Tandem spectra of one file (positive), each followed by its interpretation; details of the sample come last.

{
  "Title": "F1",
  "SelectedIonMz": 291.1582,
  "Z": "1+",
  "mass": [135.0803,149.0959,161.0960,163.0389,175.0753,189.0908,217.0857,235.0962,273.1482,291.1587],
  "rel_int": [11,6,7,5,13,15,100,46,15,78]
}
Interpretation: The ion is C17H23O4+. CE 27.5.
Fragment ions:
135.0803 = C9H11O+
149.0959 = C10H13O+
161.0960 = C11H13O+
163.0389 = C9H7O3+
175.0753 = C11H11O2+
189.0908 = C12H13O2+
217.0857 = C13H13O3+
235.0962 = C13H15O4+
273.1482 = C17H21O3+
291.1587 = C17H23O4+ (precursor)

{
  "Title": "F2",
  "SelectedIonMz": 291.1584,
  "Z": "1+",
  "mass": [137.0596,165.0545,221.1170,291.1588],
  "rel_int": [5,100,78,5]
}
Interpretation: Likely formula C17H22O4 ([M+H]+, ion C17H23O4+). CE 27.5.
Fragment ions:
137.0596 = C8H9O2+
165.0545 = C9H9O3+
221.1170 = C13H17O3+
291.1588 = C17H23O4+ (precursor)

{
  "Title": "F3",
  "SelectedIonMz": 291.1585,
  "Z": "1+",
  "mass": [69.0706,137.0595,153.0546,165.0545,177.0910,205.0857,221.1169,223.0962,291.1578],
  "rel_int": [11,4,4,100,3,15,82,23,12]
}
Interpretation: The ion is C17H23O4+. CE 27.5.
Fragment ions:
69.0706 = C5H9+
137.0595 = C8H9O2+
165.0545 = C9H9O3+
205.0857 = C12H13O3+
221.1169 = C13H17O3+
223.0962 = C12H15O4+
291.1578 = C17H23O4+ (precursor)

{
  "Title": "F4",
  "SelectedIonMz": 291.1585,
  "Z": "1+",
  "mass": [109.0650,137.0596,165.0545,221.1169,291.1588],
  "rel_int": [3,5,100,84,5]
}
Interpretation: Likely formula C17H22O4 ([M+H]+, ion C17H23O4+). CE 27.5.
Fragment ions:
137.0596 = C8H9O2+
165.0545 = C9H9O3+
221.1169 = C13H17O3+
291.1588 = C17H23O4+ (precursor)

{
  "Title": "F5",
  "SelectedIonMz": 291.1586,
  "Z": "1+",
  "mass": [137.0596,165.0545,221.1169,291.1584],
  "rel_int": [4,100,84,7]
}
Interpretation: Likely formula C17H22O4 ([M+H]+, ion C17H23O4+). CE 27.5.
Fragment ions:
137.0596 = C8H9O2+
165.0545 = C9H9O3+
221.1169 = C13H17O3+
291.1584 = C17H23O4+ (precursor)

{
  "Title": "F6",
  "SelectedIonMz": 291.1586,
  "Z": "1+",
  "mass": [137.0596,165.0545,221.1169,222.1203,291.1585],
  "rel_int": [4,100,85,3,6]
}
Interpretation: Likely formula C17H22O4 ([M+H]+, ion C17H23O4+). CE 27.5.
Fragment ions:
137.0596 = C8H9O2+
165.0545 = C9H9O3+
221.1169 = C13H17O3+
291.1585 = C17H23O4+ (precursor)

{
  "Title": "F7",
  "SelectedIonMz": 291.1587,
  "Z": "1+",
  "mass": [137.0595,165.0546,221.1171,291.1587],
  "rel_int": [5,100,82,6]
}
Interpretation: Likely formula C17H22O4 ([M+H]+, ion C17H23O4+). CE 27.5.
Fragment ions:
137.0595 = C8H9O2+
165.0546 = C9H9O3+
221.1171 = C13H17O3+
291.1587 = C17H23O4+ (precursor)

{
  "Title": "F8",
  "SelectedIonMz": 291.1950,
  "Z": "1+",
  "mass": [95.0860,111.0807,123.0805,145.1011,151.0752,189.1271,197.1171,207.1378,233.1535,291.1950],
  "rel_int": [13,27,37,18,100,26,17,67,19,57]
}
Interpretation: The ion is C18H27O3+. CE 27.5.
Fragment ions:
95.0860 = C7H11+
111.0807 = C7H11O+
123.0805 = C8H11O+
145.1011 = C11H13+
151.0752 = C9H11O2+
189.1271 = C13H17O+
197.1171 = C11H17O3+
207.1378 = C13H19O2+
233.1535 = C15H21O2+
291.1950 = C18H27O3+ (precursor)

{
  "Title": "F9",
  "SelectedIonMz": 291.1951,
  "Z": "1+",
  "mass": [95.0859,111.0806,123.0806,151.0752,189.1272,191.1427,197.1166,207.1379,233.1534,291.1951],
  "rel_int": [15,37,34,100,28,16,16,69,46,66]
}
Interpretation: The ion is C18H27O3+. CE 27.5.
Fragment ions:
95.0859 = C7H11+
111.0806 = C7H11O+
123.0806 = C8H11O+
151.0752 = C9H11O2+
189.1272 = C13H17O+
191.1427 = C13H19O+
197.1166 = C11H17O3+
207.1379 = C13H19O2+
233.1534 = C15H21O2+
291.1951 = C18H27O3+ (precursor)

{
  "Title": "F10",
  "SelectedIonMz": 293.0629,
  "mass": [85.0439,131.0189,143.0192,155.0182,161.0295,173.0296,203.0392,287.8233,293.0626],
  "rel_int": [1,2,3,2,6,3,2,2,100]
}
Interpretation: Unassigned. CE 27.5.

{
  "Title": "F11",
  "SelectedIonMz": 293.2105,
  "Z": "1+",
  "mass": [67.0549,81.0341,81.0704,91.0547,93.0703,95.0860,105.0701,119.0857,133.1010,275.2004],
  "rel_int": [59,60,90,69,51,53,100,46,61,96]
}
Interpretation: The ion is C18H29O3+. CE 27.5.
Fragment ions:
67.0549 = C5H7+
81.0341 = C5H5O+
81.0704 = C6H9+
91.0547 = C7H7+
93.0703 = C7H9+
95.0860 = C7H11+
105.0701 = C8H9+
119.0857 = C9H11+
133.1010 = C10H13+
275.2004 = C18H27O2+

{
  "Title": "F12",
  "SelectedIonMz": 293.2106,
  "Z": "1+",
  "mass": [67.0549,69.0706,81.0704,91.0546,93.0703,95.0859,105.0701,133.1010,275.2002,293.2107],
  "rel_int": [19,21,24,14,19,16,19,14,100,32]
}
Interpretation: Likely formula C18H28O3 ([M+H]+, ion C18H29O3+). CE 27.5.
Fragment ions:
67.0549 = C5H7+
69.0706 = C5H9+
81.0704 = C6H9+
91.0546 = C7H7+
93.0703 = C7H9+
95.0859 = C7H11+
105.0701 = C8H9+
133.1010 = C10H13+
275.2002 = C18H27O2+
293.2107 = C18H29O3+ (precursor)

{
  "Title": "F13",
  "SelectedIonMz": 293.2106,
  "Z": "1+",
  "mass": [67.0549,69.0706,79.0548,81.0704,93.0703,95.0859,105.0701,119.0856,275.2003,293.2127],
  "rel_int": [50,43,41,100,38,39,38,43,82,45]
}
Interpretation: The ion is C18H29O3+. CE 27.5.
Fragment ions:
67.0549 = C5H7+
69.0706 = C5H9+
79.0548 = C6H7+
81.0704 = C6H9+
93.0703 = C7H9+
95.0859 = C7H11+
105.0701 = C8H9+
119.0856 = C9H11+
275.2003 = C18H27O2+
293.2127 = C18H29O3+ (precursor)

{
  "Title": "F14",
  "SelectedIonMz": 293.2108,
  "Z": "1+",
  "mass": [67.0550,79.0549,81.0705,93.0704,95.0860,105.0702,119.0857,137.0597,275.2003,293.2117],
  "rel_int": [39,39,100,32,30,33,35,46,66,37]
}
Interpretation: The ion is C18H29O3+. CE 27.5.
Fragment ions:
67.0550 = C5H7+
79.0549 = C6H7+
81.0705 = C6H9+
93.0704 = C7H9+
95.0860 = C7H11+
105.0702 = C8H9+
119.0857 = C9H11+
137.0597 = C8H9O2+
275.2003 = C18H27O2+
293.2117 = C18H29O3+ (precursor)

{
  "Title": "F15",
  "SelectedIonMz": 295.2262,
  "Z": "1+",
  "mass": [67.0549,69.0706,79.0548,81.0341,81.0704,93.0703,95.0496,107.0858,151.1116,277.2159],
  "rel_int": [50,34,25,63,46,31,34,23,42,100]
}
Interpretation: The ion is C18H31O3+. CE 27.5.
Fragment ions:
67.0549 = C5H7+
69.0706 = C5H9+
79.0548 = C6H7+
81.0341 = C5H5O+
81.0704 = C6H9+
93.0703 = C7H9+
95.0496 = C6H7O+
107.0858 = C8H11+
151.1116 = C10H15O+
277.2159 = C18H29O2+

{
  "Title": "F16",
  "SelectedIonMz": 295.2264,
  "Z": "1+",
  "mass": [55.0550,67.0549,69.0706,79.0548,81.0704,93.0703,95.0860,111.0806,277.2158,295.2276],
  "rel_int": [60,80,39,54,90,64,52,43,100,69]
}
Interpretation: The ion is C18H31O3+. CE 27.5.
Fragment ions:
55.0550 = C4H7+
67.0549 = C5H7+
69.0706 = C5H9+
79.0548 = C6H7+
81.0704 = C6H9+
93.0703 = C7H9+
95.0860 = C7H11+
111.0806 = C7H11O+
277.2158 = C18H29O2+
295.2276 = C18H31O3+ (precursor)

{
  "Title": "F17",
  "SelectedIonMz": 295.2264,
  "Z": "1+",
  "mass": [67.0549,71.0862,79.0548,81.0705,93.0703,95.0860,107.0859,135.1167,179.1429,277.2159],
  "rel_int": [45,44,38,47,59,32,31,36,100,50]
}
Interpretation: Likely formula C18H30O3 ([M+H]+, ion C18H31O3+). CE 27.5.
Fragment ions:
67.0549 = C5H7+
71.0862 = C5H11+
79.0548 = C6H7+
81.0705 = C6H9+
93.0703 = C7H9+
95.0860 = C7H11+
107.0859 = C8H11+
135.1167 = C10H15+
179.1429 = C12H19O+
277.2159 = C18H29O2+

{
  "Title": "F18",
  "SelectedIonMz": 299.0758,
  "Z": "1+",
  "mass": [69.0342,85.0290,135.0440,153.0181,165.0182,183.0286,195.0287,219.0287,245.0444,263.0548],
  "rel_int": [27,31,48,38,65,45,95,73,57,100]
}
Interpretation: The ion is C13H15O8+. CE 27.5.
Fragment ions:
69.0342 = C4H5O+
85.0290 = C4H5O2+
135.0440 = C8H7O2+
153.0181 = C7H5O4+
165.0182 = C8H5O4+
183.0286 = C8H7O5+
195.0287 = C9H7O5+
219.0287 = C11H7O5+
245.0444 = C13H9O5+
263.0548 = C13H11O6+

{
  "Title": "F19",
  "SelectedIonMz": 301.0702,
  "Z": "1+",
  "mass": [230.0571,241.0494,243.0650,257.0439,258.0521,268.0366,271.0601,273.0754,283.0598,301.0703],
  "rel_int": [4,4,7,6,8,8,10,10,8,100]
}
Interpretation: The ion is C16H13O6+. CE 27.5.
Fragment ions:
230.0571 = C13H10O4+•
241.0494 = C14H9O4+
243.0650 = C14H11O4+
257.0439 = C14H9O5+
258.0521 = C14H10O5+•
268.0366 = C15H8O5+•
271.0601 = C15H11O5+
273.0754 = C15H13O5+
283.0598 = C16H11O5+
301.0703 = C16H13O6+ (precursor)

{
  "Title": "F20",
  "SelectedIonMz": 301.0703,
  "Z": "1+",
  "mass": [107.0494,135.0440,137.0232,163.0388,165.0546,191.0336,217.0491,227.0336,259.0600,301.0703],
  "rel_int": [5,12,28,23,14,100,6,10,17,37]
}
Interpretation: The ion is C16H13O6+. CE 27.5.
Fragment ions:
107.0494 = C7H7O+
135.0440 = C8H7O2+
137.0232 = C7H5O3+
163.0388 = C9H7O3+
165.0546 = C9H9O3+
191.0336 = C10H7O4+
217.0491 = C12H9O4+
227.0336 = C13H7O4+
259.0600 = C14H11O5+
301.0703 = C16H13O6+ (precursor)

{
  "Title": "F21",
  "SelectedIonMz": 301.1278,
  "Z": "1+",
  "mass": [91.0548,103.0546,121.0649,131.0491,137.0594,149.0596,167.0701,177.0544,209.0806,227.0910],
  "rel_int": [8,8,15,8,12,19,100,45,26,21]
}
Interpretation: Likely formula C14H20O7 ([M+H]+, ion C14H21O7+). CE 27.5.
Fragment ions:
91.0548 = C7H7+
103.0546 = C8H7+
121.0649 = C8H9O+
131.0491 = C9H7O+
137.0594 = C8H9O2+
149.0596 = C9H9O2+
167.0701 = C9H11O3+
209.0806 = C11H13O4+
227.0910 = C11H15O5+

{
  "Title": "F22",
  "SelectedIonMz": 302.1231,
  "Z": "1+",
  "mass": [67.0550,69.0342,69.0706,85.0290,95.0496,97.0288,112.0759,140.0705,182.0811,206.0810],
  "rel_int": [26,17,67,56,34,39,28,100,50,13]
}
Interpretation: The ion is C13H20NO7+. CE 27.5.
Fragment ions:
67.0550 = C5H7+
69.0342 = C4H5O+
69.0706 = C5H9+
85.0290 = C4H5O2+
95.0496 = C6H7O+
97.0288 = C5H5O2+
112.0759 = C6H10NO+
140.0705 = C7H10NO2+
182.0811 = C9H12NO3+
206.0810 = C11H12NO3+

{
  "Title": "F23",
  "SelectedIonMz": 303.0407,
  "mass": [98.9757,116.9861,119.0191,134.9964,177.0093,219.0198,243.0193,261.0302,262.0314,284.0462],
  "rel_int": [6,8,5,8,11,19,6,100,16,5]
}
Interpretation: Unassigned. CE 27.5.

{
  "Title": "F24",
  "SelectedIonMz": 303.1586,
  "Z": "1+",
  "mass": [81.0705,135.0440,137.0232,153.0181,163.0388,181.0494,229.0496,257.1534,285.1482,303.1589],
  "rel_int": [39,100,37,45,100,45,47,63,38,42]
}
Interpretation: The ion is C18H23O4+. CE 27.5.
Fragment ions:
81.0705 = C6H9+
135.0440 = C8H7O2+
137.0232 = C7H5O3+
153.0181 = C7H5O4+
163.0388 = C9H7O3+
181.0494 = C9H9O4+
257.1534 = C17H21O2+
285.1482 = C18H21O3+
303.1589 = C18H23O4+ (precursor)

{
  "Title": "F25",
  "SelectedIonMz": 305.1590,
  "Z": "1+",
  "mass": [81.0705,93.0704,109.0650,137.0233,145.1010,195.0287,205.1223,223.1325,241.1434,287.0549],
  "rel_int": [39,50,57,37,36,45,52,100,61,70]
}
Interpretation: Likely formula C14H24O7 ([M+H]+, ion C14H25O7+). CE 27.5.
Fragment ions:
81.0705 = C6H9+
93.0704 = C7H9+
109.0650 = C7H9O+
137.0233 = C7H5O3+
145.1010 = C11H13+
205.1223 = C13H17O2+
223.1325 = C13H19O3+
241.1434 = C13H21O4+

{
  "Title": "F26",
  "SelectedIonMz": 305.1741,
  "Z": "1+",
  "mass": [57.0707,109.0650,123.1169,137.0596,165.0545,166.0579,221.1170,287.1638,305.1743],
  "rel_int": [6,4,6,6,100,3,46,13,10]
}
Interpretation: The ion is C18H25O4+. CE 27.5.
Fragment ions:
57.0707 = C4H9+
123.1169 = C9H15+
137.0596 = C8H9O2+
165.0545 = C9H9O3+
221.1170 = C13H17O3+
287.1638 = C18H23O3+
305.1743 = C18H25O4+ (precursor)

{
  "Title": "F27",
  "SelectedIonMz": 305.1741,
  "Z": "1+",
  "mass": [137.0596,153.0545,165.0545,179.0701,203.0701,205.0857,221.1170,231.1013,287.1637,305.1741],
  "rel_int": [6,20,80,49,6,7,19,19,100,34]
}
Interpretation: The ion is C18H25O4+. CE 27.5.
Fragment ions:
137.0596 = C8H9O2+
153.0545 = C8H9O3+
165.0545 = C9H9O3+
179.0701 = C10H11O3+
203.0701 = C12H11O3+
205.0857 = C12H13O3+
221.1170 = C13H17O3+
231.1013 = C14H15O3+
287.1637 = C18H23O3+
305.1741 = C18H25O4+ (precursor)

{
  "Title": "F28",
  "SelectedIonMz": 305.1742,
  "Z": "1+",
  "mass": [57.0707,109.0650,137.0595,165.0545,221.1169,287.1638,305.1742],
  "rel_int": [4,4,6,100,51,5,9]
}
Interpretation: The ion is C18H25O4+. CE 27.5.
Fragment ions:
57.0707 = C4H9+
137.0595 = C8H9O2+
165.0545 = C9H9O3+
221.1169 = C13H17O3+
287.1638 = C18H23O3+
305.1742 = C18H25O4+ (precursor)

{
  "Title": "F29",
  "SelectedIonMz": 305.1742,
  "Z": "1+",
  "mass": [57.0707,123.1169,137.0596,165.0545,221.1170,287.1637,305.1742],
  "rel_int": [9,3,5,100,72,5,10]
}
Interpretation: The ion is C18H25O4+. CE 27.5.
Fragment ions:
57.0707 = C4H9+
137.0596 = C8H9O2+
165.0545 = C9H9O3+
221.1170 = C13H17O3+
287.1637 = C18H23O3+
305.1742 = C18H25O4+ (precursor)

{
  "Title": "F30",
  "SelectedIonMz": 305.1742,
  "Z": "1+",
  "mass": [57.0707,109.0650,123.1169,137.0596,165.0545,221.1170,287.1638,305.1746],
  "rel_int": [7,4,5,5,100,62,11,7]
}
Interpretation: The ion is C18H25O4+. CE 27.5.
Fragment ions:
57.0707 = C4H9+
123.1169 = C9H15+
137.0596 = C8H9O2+
165.0545 = C9H9O3+
221.1170 = C13H17O3+
287.1638 = C18H23O3+
305.1746 = C18H25O4+ (precursor)

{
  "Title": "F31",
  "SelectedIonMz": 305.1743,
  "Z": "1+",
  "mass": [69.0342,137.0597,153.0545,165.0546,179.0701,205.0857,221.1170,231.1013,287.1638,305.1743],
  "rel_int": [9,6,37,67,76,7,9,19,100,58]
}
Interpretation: The ion is C18H25O4+. CE 27.5.
Fragment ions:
69.0342 = C4H5O+
137.0597 = C8H9O2+
153.0545 = C8H9O3+
165.0546 = C9H9O3+
179.0701 = C10H11O3+
205.0857 = C12H13O3+
221.1170 = C13H17O3+
231.1013 = C14H15O3+
287.1638 = C18H23O3+
305.1743 = C18H25O4+ (precursor)

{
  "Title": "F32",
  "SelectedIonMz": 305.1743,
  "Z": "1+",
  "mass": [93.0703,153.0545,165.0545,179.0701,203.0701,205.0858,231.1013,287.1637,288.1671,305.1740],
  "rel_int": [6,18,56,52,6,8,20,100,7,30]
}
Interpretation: Likely formula C18H24O4 ([M+H]+, ion C18H25O4+). CE 27.5.
Fragment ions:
93.0703 = C7H9+
153.0545 = C8H9O3+
165.0545 = C9H9O3+
179.0701 = C10H11O3+
203.0701 = C12H11O3+
205.0858 = C12H13O3+
231.1013 = C14H15O3+
287.1637 = C18H23O3+
305.1740 = C18H25O4+ (precursor)
Chance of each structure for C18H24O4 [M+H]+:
solanapyrone E, COc1cc(C2C(C)C=CC3CCCCC32)oc(=O)c1CO: 0.06
prosolanapyrone II, CC=CC=CCCCCC=Cc1cc(OC)c(CO)c(=O)o1: 0.06
none of these: 0.88

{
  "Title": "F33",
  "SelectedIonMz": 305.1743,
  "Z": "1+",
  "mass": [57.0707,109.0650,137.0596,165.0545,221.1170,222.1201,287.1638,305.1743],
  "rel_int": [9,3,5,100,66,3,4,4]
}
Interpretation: The ion is C18H25O4+. CE 27.5.
Fragment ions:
57.0707 = C4H9+
137.0596 = C8H9O2+
165.0545 = C9H9O3+
221.1170 = C13H17O3+
287.1638 = C18H23O3+
305.1743 = C18H25O4+ (precursor)

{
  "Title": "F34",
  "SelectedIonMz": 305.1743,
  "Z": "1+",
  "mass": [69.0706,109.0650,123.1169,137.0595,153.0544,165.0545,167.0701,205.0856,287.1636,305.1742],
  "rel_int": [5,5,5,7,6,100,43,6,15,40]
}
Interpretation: The ion is C18H25O4+. CE 27.5.
Fragment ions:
69.0706 = C5H9+
109.0650 = C7H9O+
123.1169 = C9H15+
137.0595 = C8H9O2+
153.0544 = C8H9O3+
165.0545 = C9H9O3+
167.0701 = C9H11O3+
205.0856 = C12H13O3+
287.1636 = C18H23O3+
305.1742 = C18H25O4+ (precursor)

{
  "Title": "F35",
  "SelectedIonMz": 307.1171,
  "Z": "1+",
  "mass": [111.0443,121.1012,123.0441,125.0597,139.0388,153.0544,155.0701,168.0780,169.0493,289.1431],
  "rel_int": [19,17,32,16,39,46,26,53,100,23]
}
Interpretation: Likely formula C16H18O6 ([M+H]+, ion C16H19O6+). CE 27.5.
Fragment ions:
111.0443 = C6H7O2+
121.1012 = C9H13+
123.0441 = C7H7O2+
125.0597 = C7H9O2+
139.0388 = C7H7O3+
153.0544 = C8H9O3+
155.0701 = C8H11O3+
168.0780 = C9H12O3+•
169.0493 = C8H9O4+

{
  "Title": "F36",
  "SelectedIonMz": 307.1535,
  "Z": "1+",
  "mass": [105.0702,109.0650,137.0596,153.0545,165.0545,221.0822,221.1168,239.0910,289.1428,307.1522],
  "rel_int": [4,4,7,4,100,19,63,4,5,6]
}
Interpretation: Likely formula C17H22O5 ([M+H]+, ion C17H23O5+). CE 27.5.
Fragment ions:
105.0702 = C8H9+
109.0650 = C7H9O+
137.0596 = C8H9O2+
153.0545 = C8H9O3+
165.0545 = C9H9O3+
221.1168 = C13H17O3+
239.0910 = C12H15O5+
289.1428 = C17H21O4+
307.1522 = C17H23O5+ (precursor)

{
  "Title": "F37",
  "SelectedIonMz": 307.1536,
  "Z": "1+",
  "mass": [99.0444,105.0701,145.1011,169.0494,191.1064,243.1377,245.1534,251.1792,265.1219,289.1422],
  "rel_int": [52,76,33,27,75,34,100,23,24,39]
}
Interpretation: The ion is C17H23O5+. CE 27.5.
Fragment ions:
99.0444 = C5H7O2+
105.0701 = C8H9+
145.1011 = C11H13+
169.0494 = C8H9O4+
191.1064 = C12H15O2+
243.1377 = C16H19O2+
245.1534 = C16H21O2+
Chance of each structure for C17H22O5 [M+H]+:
CC=C(C)C(O)C(C)=CC1(C)OCc2c1oc(=O)c(C)c2O (in silico): 0.04
Phyllostictone C, C=C(CO)C1CCC2(C)OC3=C(CC12)C(=O)C1CC3(O)CO1: 0.03
CC=C(C)C=C(C)C1OCc2c(oc(=O)c(C)c2O)C1(C)O (in silico): 0.03
Manginoid A, C=C1CC2(CC3C1CCC3(C)O)C(=O)C1CC(O)(CO1)C2=O: 0.03
none of these: 0.87

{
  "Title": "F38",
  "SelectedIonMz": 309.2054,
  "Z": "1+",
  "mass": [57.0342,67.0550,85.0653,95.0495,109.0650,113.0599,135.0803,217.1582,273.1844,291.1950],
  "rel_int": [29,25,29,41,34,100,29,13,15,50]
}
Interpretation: The ion is C18H29O4+. CE 27.5.
Fragment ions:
57.0342 = C3H5O+
67.0550 = C5H7+
85.0653 = C5H9O+
95.0495 = C6H7O+
109.0650 = C7H9O+
113.0599 = C6H9O2+
135.0803 = C9H11O+
217.1582 = C15H21O+
273.1844 = C18H25O2+
291.1950 = C18H27O3+
Chance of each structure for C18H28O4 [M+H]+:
9-L1-PhytoP (LMFA02030005), CCC1=C(C=CC(O)CCCCCCCC(=O)O)CCC1=O: 0.11
none of these: 0.89

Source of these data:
Source given for the study: Hypericum longistylum
Mass spectrometer: Q Exactive
Dataset: Reference metabolome of Hypericum longistylum, several tissues, redundant spectra removed
